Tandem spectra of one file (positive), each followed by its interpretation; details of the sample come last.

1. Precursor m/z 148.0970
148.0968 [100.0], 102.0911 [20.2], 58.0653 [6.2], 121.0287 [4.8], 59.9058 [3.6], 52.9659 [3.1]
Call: The ion is C6H14NO3+. Confidence 1.00. Elutes at 4.2 min.
Fragment ions: m/z 58.0653 C3H8N+ loss of C3H6O3; m/z 102.0911 C5H12NO+ loss of CH2O2; m/z 148.0968 C6H14NO3+ precursor

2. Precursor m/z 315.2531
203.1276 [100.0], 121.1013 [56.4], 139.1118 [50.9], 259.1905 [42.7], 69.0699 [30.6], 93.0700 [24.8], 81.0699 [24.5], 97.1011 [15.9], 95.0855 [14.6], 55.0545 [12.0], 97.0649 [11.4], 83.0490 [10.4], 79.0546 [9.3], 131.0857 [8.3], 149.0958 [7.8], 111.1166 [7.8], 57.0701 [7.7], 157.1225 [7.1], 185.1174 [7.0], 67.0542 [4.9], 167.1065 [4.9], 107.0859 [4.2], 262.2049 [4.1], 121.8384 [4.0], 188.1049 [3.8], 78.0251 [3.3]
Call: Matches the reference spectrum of Dibutyl sebacate. Formula C18H34O4, ion [M+H]+, structure C(=O)(CCCCCCCCC(=O)OCCCC)OCCCC. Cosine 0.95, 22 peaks. Elutes at 4.2 min.
Fragment ions: m/z 55.0545 C4H7+; m/z 57.0701 C4H9+ from *CCCC; m/z 67.0542 C5H7+; m/z 69.0699 C5H9+; m/z 79.0546 C6H7+; m/z 81.0699 C6H9+; m/z 83.0490 C5H7O+; m/z 93.0700 C7H9+; m/z 95.0855 C7H11+; m/z 97.0649 C6H9O+; m/z 97.1011 C7H13+; m/z 107.0859 C8H11+; m/z 111.1166 C8H15+; m/z 121.1013 C9H13+ loss of C9H22O4; m/z 131.0857 C10H11+ loss of C8H24O4; m/z 139.1118 C9H15O+ loss of C9H20O3; m/z 149.0958 C10H13O+ loss of C8H22O3; m/z 157.1225 C9H17O2+ from *CCCCC(=O)OCCCC; m/z 167.1065 C10H15O2+ loss of C8H20O2; m/z 185.1174 C10H17O3+ loss of C8H18O; m/z 203.1276 C10H19O4+ loss of C8H16; m/z 259.1905 C14H27O4+ from *OC(=O)CCCCCCCCC(=O)OCCCC

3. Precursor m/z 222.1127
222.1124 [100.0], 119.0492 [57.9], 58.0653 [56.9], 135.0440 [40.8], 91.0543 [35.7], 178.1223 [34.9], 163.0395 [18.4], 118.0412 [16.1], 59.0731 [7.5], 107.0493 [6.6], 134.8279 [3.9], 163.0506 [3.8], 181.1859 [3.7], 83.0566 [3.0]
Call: The ion is C12H16NO3+. Confidence 1.00. Elutes at 4.3 min.
Fragment ions: m/z 58.0653 C3H8N+ loss of C9H8O3; m/z 91.0543 C7H7+ loss of C5H9NO3; m/z 107.0493 C7H7O+ loss of C5H9NO2; m/z 118.0412 C8H6O+•; m/z 119.0492 C8H7O+ loss of C4H9NO2; m/z 135.0440 C8H7O2+ loss of C4H9NO; m/z 163.0395 C9H7O3+ loss of C3H9N; m/z 178.1223 C11H16NO+ loss of CO2; m/z 222.1124 C12H16NO3+ precursor

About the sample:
MS platform: Q Exactive
Run type: blank
Dataset: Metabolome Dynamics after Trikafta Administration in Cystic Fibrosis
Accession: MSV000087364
